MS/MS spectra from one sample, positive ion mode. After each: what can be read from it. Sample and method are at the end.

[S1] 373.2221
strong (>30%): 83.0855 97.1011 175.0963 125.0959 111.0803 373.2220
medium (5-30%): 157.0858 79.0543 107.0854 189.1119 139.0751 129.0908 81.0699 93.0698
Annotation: Assigned ions: 175.0963 C8H15O4+, 157.0858 C8H13O3+, 111.0803 C7H11O+, 97.1011 C7H13+, 83.0855 C6H11+, 79.0543 C6H7+. Tentative composition C19H33O7+. RT = 3.9 min

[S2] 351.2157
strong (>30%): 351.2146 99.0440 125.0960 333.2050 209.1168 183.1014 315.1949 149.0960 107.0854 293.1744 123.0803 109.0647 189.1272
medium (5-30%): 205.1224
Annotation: The ion is C20H31O5+. RT = 4.0 min

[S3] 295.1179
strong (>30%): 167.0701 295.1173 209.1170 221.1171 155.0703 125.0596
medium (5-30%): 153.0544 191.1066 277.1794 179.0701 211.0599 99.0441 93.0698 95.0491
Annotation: Fragment formulas: 209.1170 C12H17O3+, 167.0701 C9H11O3+. Tentative composition C15H19O6+. RT = 3.9 min.
Structure candidates for C15H18O6 [M+H]+, most likely first: Tutin, C=C(C)C1C2OC(=O)C1C1(O)C3OC3C3(CO3)C1(C)C2O, p=0.12; Corianin, C=C(C)C1C2OC(=O)C1C1(O)C3OC3C3(O)COC2C31C, p=0.04; other, p=0.84

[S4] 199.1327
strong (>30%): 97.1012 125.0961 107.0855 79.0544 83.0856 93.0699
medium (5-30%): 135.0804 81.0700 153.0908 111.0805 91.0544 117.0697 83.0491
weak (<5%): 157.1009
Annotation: Fragments: 107.0855 C8H11+, 97.1012 C7H13+, 83.0856 C6H11+, 79.0544 C6H7+. The ion is C11H19O3+. RT = 4.3 min.
Structure candidates for C11H20O4 [M+H-H2O]+, most likely first: azelaic acid monoethyl ester, CCOC(=O)CCCCCCCC(=O)O, p=0.30; other, p=0.70

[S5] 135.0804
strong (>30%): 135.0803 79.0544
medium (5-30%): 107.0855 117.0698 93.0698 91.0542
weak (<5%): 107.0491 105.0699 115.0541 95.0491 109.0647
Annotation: Assigned ions: 117.0698 C9H9+, 107.0855 C8H11+, 93.0698 C7H9+, 79.0544 C6H7+. The ion is C9H11O+. Possibly formed in the source. RT = 4.3 min

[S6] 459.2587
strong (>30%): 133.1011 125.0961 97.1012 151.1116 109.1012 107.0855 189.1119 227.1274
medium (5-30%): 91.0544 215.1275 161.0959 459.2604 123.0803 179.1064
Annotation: Peaks explained: 133.1011 C10H13+, 97.1012 C7H13+. Tentative composition C23H39O9+. RT = 4.2 min

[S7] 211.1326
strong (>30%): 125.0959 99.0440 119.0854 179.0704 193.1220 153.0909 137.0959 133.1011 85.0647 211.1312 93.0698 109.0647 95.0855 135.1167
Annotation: Assigned ions: 193.1220 C12H17O2+, 153.0909 C9H13O2+, 137.0959 C9H13O+, 133.1011 C10H13+, 119.0854 C9H11+, 99.0440 C5H7O2+. The ion is C12H19O3+. RT = 4.0 min

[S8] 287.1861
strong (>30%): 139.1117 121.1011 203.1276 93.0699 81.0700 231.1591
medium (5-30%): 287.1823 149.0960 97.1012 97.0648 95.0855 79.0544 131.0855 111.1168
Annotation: Peaks explained: 203.1276 C10H19O4+, 139.1117 C9H15O+, 93.0699 C7H9+. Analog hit: 10-Methoxy-10-oxodecanoic acid | COC(=O)CCCCCCCCC(=O)O | [M+H]+ | delta +70.0419 | +C4H6O. (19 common, 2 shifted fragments) Formula C15H26O5, [M+H]+. The formula is firmer than the structure. RT = 4.4 min

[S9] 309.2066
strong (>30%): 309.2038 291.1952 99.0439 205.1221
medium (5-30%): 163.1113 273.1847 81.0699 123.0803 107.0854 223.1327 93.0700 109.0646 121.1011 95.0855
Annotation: Unknown. RT = 4.0 min

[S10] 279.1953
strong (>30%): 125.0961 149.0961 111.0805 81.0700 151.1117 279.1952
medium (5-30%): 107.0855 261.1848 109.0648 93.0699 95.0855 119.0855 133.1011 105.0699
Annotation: Fragments: 149.0961 C10H13O+, 111.0805 C7H11O+. The ion is C17H27O3+. RT = 4.4 min

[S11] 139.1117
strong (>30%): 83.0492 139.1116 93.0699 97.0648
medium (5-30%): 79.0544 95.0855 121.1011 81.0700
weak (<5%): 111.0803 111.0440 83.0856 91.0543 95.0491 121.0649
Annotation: Fragments: 97.0648 C6H9O+, 95.0855 C7H11+, 93.0699 C7H9+, 83.0492 C5H7O+, 81.0700 C6H9+, 79.0544 C6H7+. The ion is C9H15O+. RT = 4.3 min

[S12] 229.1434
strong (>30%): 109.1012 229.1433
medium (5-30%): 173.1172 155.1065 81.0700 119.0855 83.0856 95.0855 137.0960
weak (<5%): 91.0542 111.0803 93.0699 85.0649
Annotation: Peaks explained: 173.1172 C9H17O3+, 109.1012 C8H13+. Ion C12H21O4+, likely [M+H]+ of C12H20O4; structure open. RT = 4.4 min

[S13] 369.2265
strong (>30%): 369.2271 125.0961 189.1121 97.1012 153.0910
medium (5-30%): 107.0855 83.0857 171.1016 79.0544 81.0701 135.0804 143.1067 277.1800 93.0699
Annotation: Peaks explained: 189.1121 C9H17O4+, 97.1012 C7H13+. The ion is C20H33O6+. RT = 4.1 min

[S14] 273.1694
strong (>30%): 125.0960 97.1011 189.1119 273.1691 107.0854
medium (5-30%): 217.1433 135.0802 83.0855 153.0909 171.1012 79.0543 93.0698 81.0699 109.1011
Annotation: Ion C14H25O5+, likely [M+H]+ of C14H24O5; structure open. RT = 3.9 min

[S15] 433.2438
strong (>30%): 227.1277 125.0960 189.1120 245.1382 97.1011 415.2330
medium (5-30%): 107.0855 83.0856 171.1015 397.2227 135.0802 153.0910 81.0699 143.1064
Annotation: Fragments: 227.1277 C12H19O4+, 189.1120 C9H17O4+. Tentative composition C21H37O9+. RT = 4.3 min

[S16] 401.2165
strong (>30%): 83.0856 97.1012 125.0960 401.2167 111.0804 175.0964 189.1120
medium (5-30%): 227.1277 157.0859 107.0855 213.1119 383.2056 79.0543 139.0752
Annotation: Fragments: 175.0964 C8H15O4+, 111.0804 C7H11O+, 97.1012 C7H13+, 83.0856 C6H11+. Tentative composition C20H33O8+. RT = 4.1 min

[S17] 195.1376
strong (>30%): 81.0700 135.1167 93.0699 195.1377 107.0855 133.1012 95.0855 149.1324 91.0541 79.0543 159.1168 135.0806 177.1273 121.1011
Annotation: Main product ions: 135.1167 C10H15+, 81.0700 C6H9+. The ion is C12H19O2+. RT = 4.2 min

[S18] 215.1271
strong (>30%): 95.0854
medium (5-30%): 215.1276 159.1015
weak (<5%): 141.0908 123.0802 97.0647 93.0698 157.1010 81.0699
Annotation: Assigned ions: 159.1015 C8H15O3+, 95.0854 C7H11+. Ion C11H19O4+, likely [M+H]+ of C11H18O4; structure open. RT = 4.0 min

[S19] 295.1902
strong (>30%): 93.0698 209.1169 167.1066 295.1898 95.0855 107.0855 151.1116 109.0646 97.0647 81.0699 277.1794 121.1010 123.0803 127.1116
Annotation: Peaks explained: 209.1169 C12H17O3+, 167.1066 C10H15O2+, 151.1116 C10H15O+, 107.0855 C8H11+, 95.0855 C7H11+, 93.0698 C7H9+. The ion is C17H27O4+. RT = 4.0 min

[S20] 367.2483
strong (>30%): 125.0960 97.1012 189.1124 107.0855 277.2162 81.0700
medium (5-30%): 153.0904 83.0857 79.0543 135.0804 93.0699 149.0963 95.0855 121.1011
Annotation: Ion C21H35O5+, likely [M+H]+ of C21H34O5; structure open. RT = 4.2 min

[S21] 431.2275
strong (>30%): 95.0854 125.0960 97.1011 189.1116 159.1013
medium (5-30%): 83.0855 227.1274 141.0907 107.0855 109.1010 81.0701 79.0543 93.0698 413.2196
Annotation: Main product ions: 97.1011 C7H13+, 95.0854 C7H11+. The ion is C21H35O9+. RT = 3.9 min

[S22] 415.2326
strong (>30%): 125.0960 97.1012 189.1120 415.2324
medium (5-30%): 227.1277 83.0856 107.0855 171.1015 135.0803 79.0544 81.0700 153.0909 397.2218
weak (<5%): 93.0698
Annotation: Fragments: 227.1277 C12H19O4+, 189.1120 C9H17O4+, 171.1015 C9H15O3+, 107.0855 C8H11+, 97.1012 C7H13+, 83.0856 C6H11+. The ion is C21H35O8+. RT = 4.3 min

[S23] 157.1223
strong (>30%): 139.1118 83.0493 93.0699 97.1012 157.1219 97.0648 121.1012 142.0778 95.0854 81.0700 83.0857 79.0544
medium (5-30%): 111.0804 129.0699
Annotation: Assigned ions: 139.1118 C9H15O+, 93.0699 C7H9+, 83.0493 C5H7O+. Ion C9H17O2+, likely [M+H]+ of C9H16O2; structure open. Likely class: Lactones. RT = 4.4 min.
Structure candidates for C9H16O2 [M+H]+, most likely first: Delta-nonalactone, CCCCC1CCCC(=O)O1, p=0.42; -Nonanolactone, CCCCCC1CCC(=O)O1, p=0.08; 4-Oxononanal, CCCCCC(=O)CCC=O, p=0.03; other, p=0.47

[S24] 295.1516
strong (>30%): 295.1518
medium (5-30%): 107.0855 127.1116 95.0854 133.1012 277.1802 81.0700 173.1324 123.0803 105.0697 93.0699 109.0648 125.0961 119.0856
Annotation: The ion is C14H24NaO5+. Another ion of the same compound would help confirm this. RT = 4.3 min

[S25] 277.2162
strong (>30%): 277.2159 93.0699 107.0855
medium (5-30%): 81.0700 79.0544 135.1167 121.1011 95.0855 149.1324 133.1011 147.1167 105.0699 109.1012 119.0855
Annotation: Main product ions: 107.0855 C8H11+, 93.0699 C7H9+. The ion is C18H29O2+. RT = 4.1 min

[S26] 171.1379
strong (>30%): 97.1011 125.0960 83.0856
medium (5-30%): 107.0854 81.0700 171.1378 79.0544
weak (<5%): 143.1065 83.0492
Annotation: Main product ions: 107.0854 C8H11+, 97.1011 C7H13+, 83.0856 C6H11+. The ion is C10H19O2+. Likely class: Fatty Acyls. RT = 4.3 min

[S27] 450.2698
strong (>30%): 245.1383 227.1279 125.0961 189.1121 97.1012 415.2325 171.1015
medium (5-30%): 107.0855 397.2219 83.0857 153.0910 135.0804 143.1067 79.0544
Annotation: Peaks explained: 415.2325 C21H35O8+, 245.1383 C12H21O5+, 227.1279 C12H19O4+, 189.1121 C9H17O4+, 171.1015 C9H15O3+, 97.1012 C7H13+. Tentative composition C21H40NO9+. RT = 4.3 min

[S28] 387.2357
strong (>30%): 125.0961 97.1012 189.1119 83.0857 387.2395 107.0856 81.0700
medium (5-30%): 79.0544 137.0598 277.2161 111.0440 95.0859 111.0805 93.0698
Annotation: Fragment formulas: 189.1119 C9H17O4+, 107.0856 C8H11+, 97.1012 C7H13+, 83.0857 C6H11+, 81.0700 C6H9+, 79.0544 C6H7+. Ion C20H35O7+, likely [M+H]+ of C20H34O7; structure open. RT = 4.2 min.
Structure candidates for C20H34O7 [M+H]+, most likely first: CCOC(=O)CCCCCCCC(=O)OC(=O)CCCCCCCC(=O)O (in silico), p=0.14; other, p=0.86

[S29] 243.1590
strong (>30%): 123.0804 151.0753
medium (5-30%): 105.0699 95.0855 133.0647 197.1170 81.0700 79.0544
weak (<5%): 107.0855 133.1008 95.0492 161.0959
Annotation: Fragment formulas: 197.1170 C11H17O3+, 133.0647 C9H9O+, 105.0699 C8H9+, 95.0855 C7H11+, 81.0700 C6H9+, 79.0544 C6H7+. Ion C13H23O4+, likely [M+H]+ of C13H22O4; structure open. RT = 4.1 min

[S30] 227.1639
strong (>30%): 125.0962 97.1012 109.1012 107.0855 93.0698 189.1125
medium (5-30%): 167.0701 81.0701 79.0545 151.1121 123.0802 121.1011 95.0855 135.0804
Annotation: The ion is C13H23O3+. RT = 4.2 min

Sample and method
Species named by the depositors: Homo sapiens
Acquired on: Q Exactive
Preparation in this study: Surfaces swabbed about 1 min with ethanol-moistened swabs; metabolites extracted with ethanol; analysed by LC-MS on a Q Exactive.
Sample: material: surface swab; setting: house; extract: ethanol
Title: Homechem LCMS data
